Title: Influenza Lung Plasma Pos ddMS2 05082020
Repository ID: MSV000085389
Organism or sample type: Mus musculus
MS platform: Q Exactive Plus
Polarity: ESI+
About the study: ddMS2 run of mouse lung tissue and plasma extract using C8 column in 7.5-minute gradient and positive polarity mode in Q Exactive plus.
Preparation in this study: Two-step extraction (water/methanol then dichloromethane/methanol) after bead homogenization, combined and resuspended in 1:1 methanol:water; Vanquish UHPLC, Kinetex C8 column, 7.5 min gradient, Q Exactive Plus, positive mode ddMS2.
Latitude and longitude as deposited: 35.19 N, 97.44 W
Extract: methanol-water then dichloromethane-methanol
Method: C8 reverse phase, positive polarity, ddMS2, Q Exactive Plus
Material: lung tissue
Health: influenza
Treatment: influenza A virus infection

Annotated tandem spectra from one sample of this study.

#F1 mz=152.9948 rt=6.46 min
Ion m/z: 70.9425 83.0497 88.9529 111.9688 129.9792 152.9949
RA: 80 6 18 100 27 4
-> Not annotated.

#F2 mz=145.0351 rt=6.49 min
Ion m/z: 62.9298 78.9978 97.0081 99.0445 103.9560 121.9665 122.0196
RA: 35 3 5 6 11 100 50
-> No confident match or formula.

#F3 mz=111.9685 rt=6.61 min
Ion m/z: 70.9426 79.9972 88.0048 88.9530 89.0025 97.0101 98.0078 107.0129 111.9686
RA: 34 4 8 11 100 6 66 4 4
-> Unknown.

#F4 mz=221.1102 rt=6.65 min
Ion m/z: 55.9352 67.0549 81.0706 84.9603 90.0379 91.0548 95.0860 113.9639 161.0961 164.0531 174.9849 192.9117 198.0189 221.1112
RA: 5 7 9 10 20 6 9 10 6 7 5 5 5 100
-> Best structure, with high confidence: Xylazine, Cc1cccc(C)c1NC1=NCCCS1 (C12H16N2S, [M+H]+). Class: Benzene and substituted derivatives. Estimated probability 0.92.
Peaks: 67.0549 C5H7+ loss of C7H10N2S; 81.0706 C6H9+ loss of C6H8N2S; 90.0379 C3H8NS+ loss of C9H9N; 91.0548 C7H7+ loss of C5H10N2S; 95.0860 C7H11+ loss of C5H6N2S; 164.0531 C9H10NS+ loss of C3H7N; 221.1112 C12H17N2S+ (precursor)
Candidates for C12H16N2S [M+H]+, with the chance of each: Xylazine, Cc1cccc(C)c1NC1=NCCCS1, p=0.92; none of these, p=0.08
